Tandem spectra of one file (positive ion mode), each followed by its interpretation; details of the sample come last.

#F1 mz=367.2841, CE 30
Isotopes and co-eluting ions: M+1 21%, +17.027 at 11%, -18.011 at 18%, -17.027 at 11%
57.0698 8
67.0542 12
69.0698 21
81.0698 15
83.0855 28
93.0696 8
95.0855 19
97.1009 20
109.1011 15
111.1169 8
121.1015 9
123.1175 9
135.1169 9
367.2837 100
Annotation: Composition C22H39O4+; not identified further. RT = 209 s.
Peaks: m/z 57.0698 C4H9+ | m/z 67.0542 C5H7+ | m/z 69.0698 C5H9+ | m/z 81.0698 C6H9+ | m/z 83.0855 C6H11+ | m/z 93.0696 C7H9+ | m/z 95.0855 C7H11+ | m/z 97.1009 C7H13+ | m/z 109.1011 C8H13+ | m/z 111.1169 C8H15+ | m/z 121.1015 C9H13+ | m/z 123.1175 C9H15+ | m/z 135.1169 C10H15+ | m/z 367.2837 precursor

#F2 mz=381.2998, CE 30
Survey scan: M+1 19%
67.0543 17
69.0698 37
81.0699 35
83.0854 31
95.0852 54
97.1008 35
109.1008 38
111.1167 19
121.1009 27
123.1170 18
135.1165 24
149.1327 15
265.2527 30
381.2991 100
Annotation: Composition C23H41O4+; not identified further. RT = 222 s.
Peaks: m/z 67.0543 C5H7+ | m/z 69.0698 C5H9+ | m/z 81.0699 C6H9+ | m/z 83.0854 C6H11+ | m/z 95.0852 C7H11+ | m/z 97.1008 C7H13+ | m/z 109.1008 C8H13+ | m/z 111.1167 C8H15+ | m/z 121.1009 C9H13+ | m/z 123.1170 C9H15+ | m/z 135.1165 C10H15+ | m/z 149.1327 C11H17+ | m/z 265.2527 C18H33O+ | m/z 381.2991 precursor

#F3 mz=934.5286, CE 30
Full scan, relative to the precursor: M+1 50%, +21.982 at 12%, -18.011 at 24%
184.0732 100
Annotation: Unknown. RT = 211 s

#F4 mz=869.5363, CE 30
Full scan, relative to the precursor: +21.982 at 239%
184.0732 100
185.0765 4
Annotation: No confident match or formula. RT = 209 s

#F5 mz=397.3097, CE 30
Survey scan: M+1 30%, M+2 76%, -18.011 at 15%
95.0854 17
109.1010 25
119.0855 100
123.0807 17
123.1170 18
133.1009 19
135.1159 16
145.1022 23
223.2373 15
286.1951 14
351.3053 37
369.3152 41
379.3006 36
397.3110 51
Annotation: Composition C27H41O2+; not identified further. RT = 213 s.
Peaks: m/z 95.0854 C7H11+ | m/z 109.1010 C8H13+ | m/z 119.0855 C9H11+ | m/z 123.0807 C8H11O+ | m/z 123.1170 C9H15+ | m/z 133.1009 C10H13+ | m/z 135.1159 C10H15+ | m/z 369.3152 C26H41O+ (CO lost) | m/z 397.3110 precursor

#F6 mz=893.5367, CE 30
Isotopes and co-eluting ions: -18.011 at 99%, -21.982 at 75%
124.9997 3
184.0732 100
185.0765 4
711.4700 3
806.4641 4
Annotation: No annotation. RT = 216 s

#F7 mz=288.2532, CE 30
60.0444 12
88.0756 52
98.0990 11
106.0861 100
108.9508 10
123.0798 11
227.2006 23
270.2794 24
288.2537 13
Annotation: Lauryl diethanolamide, CCCCCCCCCCCC(=O)N(CCO)CCO or a close isomer (C16H33NO3, [M+H]+). RT = 218 s.
Chance of each structure for C16H33NO3 [M+H]+: Lauryl diethanolamide, CCCCCCCCCCCC(=O)N(CCO)CCO (0.15) | something else (0.85)
Peaks: m/z 60.0444 C2H6NO+ | m/z 88.0756 C4H10NO+ | m/z 106.0861 C4H12NO2+ | m/z 123.0798 C8H11O+ | m/z 227.2006 C14H27O2+ (C2H7NO lost) | m/z 288.2537 precursor

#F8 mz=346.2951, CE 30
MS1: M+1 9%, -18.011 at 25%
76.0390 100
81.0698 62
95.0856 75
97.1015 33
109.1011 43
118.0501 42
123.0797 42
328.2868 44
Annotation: C19H40NO4+; most likely C19H39NO4 as [M+H]+. No structure assigned. RT = 220 s.
Peaks: m/z 76.0390 C2H6NO2+ | m/z 81.0698 C6H9+ | m/z 95.0856 C7H11+ | m/z 97.1015 C7H13+ | m/z 109.1011 C8H13+ | m/z 118.0501 C4H8NO3+ | m/z 123.0797 C8H11O+

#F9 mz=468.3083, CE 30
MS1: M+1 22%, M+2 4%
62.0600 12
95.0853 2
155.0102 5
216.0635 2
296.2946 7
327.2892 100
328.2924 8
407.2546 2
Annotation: [M+H]+ of LPE 17:0, C22H46NO7P (rule-based lipid annotation). RT = 217 s.
Peaks: m/z 62.0600 C2H8NO+ | m/z 155.0102 C3H8O5P+ | m/z 296.2946 C19H38NO+ | m/z 327.2892 C20H39O3+

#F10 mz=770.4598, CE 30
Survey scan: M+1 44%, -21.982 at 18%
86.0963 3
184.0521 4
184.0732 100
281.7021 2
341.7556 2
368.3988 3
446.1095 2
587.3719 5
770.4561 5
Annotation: Unassigned. RT = 201 s

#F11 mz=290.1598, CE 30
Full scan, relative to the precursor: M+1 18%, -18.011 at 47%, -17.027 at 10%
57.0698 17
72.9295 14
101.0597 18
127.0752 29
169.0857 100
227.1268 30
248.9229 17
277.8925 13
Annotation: Composition C13H24NO6+; not identified further. RT = 203 s.
Peaks: m/z 57.0698 C4H9+ | m/z 101.0597 C5H9O2+ | m/z 127.0752 C7H11O2+ | m/z 169.0857 C9H13O3+ | m/z 227.1268 C12H19O4+ (CH5NO2 lost)

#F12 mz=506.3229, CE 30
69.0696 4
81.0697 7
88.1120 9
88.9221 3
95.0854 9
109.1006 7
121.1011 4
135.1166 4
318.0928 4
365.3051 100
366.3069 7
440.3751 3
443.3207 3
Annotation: Composition C25H49NO7P+; not identified further. Class: Glycerophospholipids. RT = 207 s.
Peaks: m/z 69.0696 C5H9+ | m/z 81.0697 C6H9+ | m/z 88.1120 C5H14N+ | m/z 95.0854 C7H11+ | m/z 109.1006 C8H13+ | m/z 121.1011 C9H13+ | m/z 365.3051 C23H41O3+

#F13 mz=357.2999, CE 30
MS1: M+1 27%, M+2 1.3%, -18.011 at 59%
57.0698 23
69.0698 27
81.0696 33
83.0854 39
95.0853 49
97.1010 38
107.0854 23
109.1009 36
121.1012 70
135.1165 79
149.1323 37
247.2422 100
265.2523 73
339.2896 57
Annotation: [M+H]+ of MG 18:1, C21H40O4; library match, given at the level the spectrum supports. RT = 210 s.
Peaks: m/z 57.0698 C4H9+ | m/z 69.0698 C5H9+ | m/z 81.0696 C6H9+ | m/z 83.0854 C6H11+ | m/z 95.0853 C7H11+ | m/z 97.1010 C7H13+ | m/z 107.0854 C8H11+ | m/z 109.1009 C8H13+ | m/z 121.1012 C9H13+ | m/z 135.1165 C10H15+ | m/z 149.1323 C11H17+ | m/z 247.2422 C18H31+ | m/z 265.2523 C18H33O+ (C3H8O3 lost) | m/z 339.2896 C21H39O3+ (H2O lost)

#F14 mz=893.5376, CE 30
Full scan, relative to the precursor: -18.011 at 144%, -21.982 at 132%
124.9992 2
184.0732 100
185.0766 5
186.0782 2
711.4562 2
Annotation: No annotation. RT = 222 s

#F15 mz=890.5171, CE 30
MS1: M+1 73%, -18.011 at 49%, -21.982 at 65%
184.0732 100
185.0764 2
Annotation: Unknown. RT = 197 s

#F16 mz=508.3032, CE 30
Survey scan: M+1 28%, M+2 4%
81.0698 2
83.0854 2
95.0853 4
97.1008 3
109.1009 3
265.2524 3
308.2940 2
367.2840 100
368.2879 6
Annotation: Composition C24H47NO8P+; not identified further. RT = 209 s.
Peaks: m/z 367.2840 C22H39O4+

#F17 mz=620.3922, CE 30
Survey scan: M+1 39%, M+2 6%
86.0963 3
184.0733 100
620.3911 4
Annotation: Composition C31H59NO9P+; not identified further. RT = 203 s.
Peaks: m/z 184.0733 C5H15NO4P+ | m/z 620.3911 precursor

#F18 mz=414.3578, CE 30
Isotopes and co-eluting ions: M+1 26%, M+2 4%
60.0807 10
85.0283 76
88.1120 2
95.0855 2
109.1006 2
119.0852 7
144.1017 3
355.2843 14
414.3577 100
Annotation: acylcarnitine; CAR 17:0; C24H47NO4; [M+H]+. RT = 203 s.
Peaks: m/z 60.0807 C3H10N+ | m/z 85.0283 C4H5O2+ | m/z 119.0852 C9H11+ | m/z 144.1017 C7H14NO2+ | m/z 355.2843 C21H39O4+ (C3H9N lost) | m/z 414.3577 precursor

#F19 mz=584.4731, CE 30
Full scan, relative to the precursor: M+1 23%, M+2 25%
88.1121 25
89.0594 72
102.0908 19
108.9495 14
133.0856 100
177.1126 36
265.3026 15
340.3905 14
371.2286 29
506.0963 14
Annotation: Composition C30H66NO9+; not identified further. RT = 213 s.
Peaks: m/z 89.0594 C4H9O2+ | m/z 133.0856 C6H13O3+ | m/z 177.1126 C8H17O4+

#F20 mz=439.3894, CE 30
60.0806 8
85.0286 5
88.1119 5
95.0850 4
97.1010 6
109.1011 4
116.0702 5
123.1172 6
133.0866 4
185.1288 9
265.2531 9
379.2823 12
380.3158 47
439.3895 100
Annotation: Composition C26H51N2O3+; not identified further. RT = 212 s.
Peaks: m/z 60.0806 C3H10N+ | m/z 85.0286 C4H5O2+ | m/z 88.1119 C5H14N+ | m/z 95.0850 C7H11+ | m/z 97.1010 C7H13+ | m/z 109.1011 C8H13+ | m/z 116.0702 C5H10NO2+ | m/z 123.1172 C9H15+ | m/z 185.1288 C9H17N2O2+ | m/z 380.3158 C23H42NO3+ (C3H9N lost) | m/z 439.3895 precursor

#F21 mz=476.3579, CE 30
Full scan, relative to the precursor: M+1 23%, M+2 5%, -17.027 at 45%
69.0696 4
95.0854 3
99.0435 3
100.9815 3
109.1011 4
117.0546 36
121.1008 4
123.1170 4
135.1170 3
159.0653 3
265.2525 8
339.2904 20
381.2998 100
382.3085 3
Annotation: C25H50NO7+; most likely C25H46O7 as [M+NH4]+. No structure assigned. RT = 221 s.
Chance of each structure for C25H46O7 [M+NH4]+: CCCCCCCCCCCCCCCC(CC(=O)OC(CO)COC(C)=O)OC(C)=O (0.09) | something else (0.91)
Peaks: m/z 69.0696 C5H9+ | m/z 117.0546 C5H9O3+ | m/z 121.1008 C9H13+ | m/z 123.1170 C9H15+ | m/z 265.2525 C18H33O+ | m/z 339.2904 C24H37N+• | m/z 381.2998 C23H41O4+ (C2H9NO3 lost)

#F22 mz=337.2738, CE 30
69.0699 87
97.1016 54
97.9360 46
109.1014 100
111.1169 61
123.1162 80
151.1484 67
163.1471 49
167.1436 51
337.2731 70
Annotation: Composition C21H37O3+; not identified further. May be an in-source fragment. RT = 216 s.
Peaks: m/z 69.0699 C5H9+ | m/z 97.1016 C7H13+ | m/z 109.1014 C8H13+ | m/z 111.1169 C8H15+ | m/z 123.1162 C9H15+ | m/z 151.1484 C11H19+ | m/z 163.1471 C12H19+ | m/z 167.1436 C11H19O+ | m/z 337.2731 precursor

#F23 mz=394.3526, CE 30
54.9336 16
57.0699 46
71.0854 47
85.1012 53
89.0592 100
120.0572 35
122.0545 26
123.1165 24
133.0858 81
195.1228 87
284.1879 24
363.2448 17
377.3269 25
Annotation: C21H48NO5+; most likely C21H44O5 as [M+NH4]+. No structure assigned. RT = 199 s.
Chance of each structure for C21H44O5 [M+NH4]+: 2-[2-[2-(2-tridecoxyethoxy)ethoxy]ethoxy]ethanol, CCCCCCCCCCCCCOCCOCCOCCOCCO (0.30) | 2-[2-[2-[2-(11-methyldodecoxy)ethoxy]ethoxy]ethoxy]ethanol, CC(C)CCCCCCCCCCOCCOCCOCCOCCO (0.05) | something else (0.65)
Peaks: m/z 57.0699 C4H9+ | m/z 71.0854 C5H11+ | m/z 85.1012 C6H13+ | m/z 123.1165 C9H15+ | m/z 195.1228 C8H19O5+

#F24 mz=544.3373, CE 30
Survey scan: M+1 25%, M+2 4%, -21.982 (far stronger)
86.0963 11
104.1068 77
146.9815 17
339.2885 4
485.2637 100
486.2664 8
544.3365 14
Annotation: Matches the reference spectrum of LPC 18:1: C26H52NO7P, ion [M+Na]+. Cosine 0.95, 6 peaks. RT = 199 s.
Peaks: m/z 86.0963 C5H12N+ | m/z 104.1068 C5H14NO+ | m/z 146.9815 C2H5NaO4P+ | m/z 339.2885 C21H39O3+ | m/z 485.2637 C23H43NaO7P+ (C3H9N lost) | m/z 544.3365 precursor

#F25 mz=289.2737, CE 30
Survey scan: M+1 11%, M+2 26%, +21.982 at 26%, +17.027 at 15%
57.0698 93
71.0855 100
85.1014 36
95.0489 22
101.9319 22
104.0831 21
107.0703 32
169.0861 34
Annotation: C17H37O3+; most likely C17H36O3 as [M+H]+. No structure assigned. RT = 207 s.
Chance of each structure for C17H36O3 [M+H]+: 2-(2-tridecoxyethoxy)ethanol, CCCCCCCCCCCCCOCCOCCO (0.28) | 2-[2-(11-methyldodecoxy)ethoxy]ethanol, CC(C)CCCCCCCCCCOCCOCCO (0.06) | CCC(C)CCCCCCCCCOCCOCCO (in silico) (0.03) | something else (0.63)
Peaks: m/z 57.0698 C4H9+ | m/z 71.0855 C5H11+ | m/z 85.1014 C6H13+ | m/z 107.0703 C4H11O3+

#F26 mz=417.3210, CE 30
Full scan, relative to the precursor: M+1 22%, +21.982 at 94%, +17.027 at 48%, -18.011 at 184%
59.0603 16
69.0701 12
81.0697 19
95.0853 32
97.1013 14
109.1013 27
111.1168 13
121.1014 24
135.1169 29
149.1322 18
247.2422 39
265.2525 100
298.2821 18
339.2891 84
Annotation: C23H45O6+; most likely C23H44O6 as [M+H]+. No structure assigned. RT = 208 s.
Peaks: m/z 69.0701 C5H9+ | m/z 81.0697 C6H9+ | m/z 95.0853 C7H11+ | m/z 97.1013 C7H13+ | m/z 109.1013 C8H13+ | m/z 111.1168 C8H15+ | m/z 121.1014 C9H13+ | m/z 135.1169 C10H15+ | m/z 149.1322 C11H17+ | m/z 265.2525 C18H33O+ | m/z 339.2891 C21H39O3+ (C2H6O3 lost)

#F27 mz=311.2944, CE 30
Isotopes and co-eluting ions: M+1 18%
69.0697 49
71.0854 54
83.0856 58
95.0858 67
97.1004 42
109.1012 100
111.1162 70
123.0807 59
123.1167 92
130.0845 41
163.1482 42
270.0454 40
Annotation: Composition C20H39O2+; not identified further. RT = 213 s.
Peaks: m/z 69.0697 C5H9+ | m/z 71.0854 C5H11+ | m/z 83.0856 C6H11+ | m/z 95.0858 C7H11+ | m/z 97.1004 C7H13+ | m/z 109.1012 C8H13+ | m/z 111.1162 C8H15+ | m/z 123.0807 C8H11O+ | m/z 123.1167 C9H15+ | m/z 163.1482 C12H19+

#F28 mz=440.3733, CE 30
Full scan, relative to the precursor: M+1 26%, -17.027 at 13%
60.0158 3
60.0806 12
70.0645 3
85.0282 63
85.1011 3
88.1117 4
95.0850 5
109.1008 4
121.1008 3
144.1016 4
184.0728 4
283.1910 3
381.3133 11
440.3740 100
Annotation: Composition C26H50NO4+; not identified further. RT = 214 s.
Peaks: m/z 60.0806 C3H10N+ | m/z 70.0645 C4H8N+ | m/z 85.0282 C4H5O2+ | m/z 85.1011 C6H13+ | m/z 88.1117 C5H14N+ | m/z 95.0850 C7H11+ | m/z 109.1008 C8H13+ | m/z 121.1008 C9H13+ | m/z 144.1016 C7H14NO2+ | m/z 440.3740 precursor

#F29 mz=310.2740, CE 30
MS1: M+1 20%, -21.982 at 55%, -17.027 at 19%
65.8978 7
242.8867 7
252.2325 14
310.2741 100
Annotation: Composition C19H36NO2+; not identified further. RT = 207 s.
Peaks: m/z 252.2325 C16H30NO+ (C3H6O lost) | m/z 310.2741 precursor

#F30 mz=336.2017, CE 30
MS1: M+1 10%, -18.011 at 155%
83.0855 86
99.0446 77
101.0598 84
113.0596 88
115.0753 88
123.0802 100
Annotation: Ion formula probably C15H30NO7+. RT = 216 s.
Peaks: m/z 83.0855 C6H11+ | m/z 99.0446 C5H7O2+ | m/z 101.0598 C5H9O2+ | m/z 113.0596 C6H9O2+ | m/z 115.0753 C6H11O2+ | m/z 123.0802 C8H11O+

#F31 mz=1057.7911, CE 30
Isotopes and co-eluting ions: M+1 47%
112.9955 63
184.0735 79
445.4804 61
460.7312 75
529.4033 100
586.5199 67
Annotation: Unassigned. RT = 203 s

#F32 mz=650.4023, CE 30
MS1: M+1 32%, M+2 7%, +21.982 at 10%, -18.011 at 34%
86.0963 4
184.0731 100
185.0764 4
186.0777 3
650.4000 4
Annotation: Composition C32H61NO10P+; not identified further. RT = 216 s.
Peaks: m/z 184.0731 C5H15NO4P+ | m/z 650.4000 precursor

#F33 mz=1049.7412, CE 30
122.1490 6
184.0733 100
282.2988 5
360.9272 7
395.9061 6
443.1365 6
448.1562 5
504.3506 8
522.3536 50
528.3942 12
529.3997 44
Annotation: Unassigned. RT = 200 s

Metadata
Organism or sample type: Caenorhabditis elegans
MS platform: Thermo Orbitrap ID-X Tribrid
Time: day 1 adult
Genotype: wild type
Method: positive mode lipidomics, C18
Material: whole worms (day 1 adults)
Medium: NGM plates with OP50, 51 mM NaCl
Run details: sample source: C.Elegans tissue
Project: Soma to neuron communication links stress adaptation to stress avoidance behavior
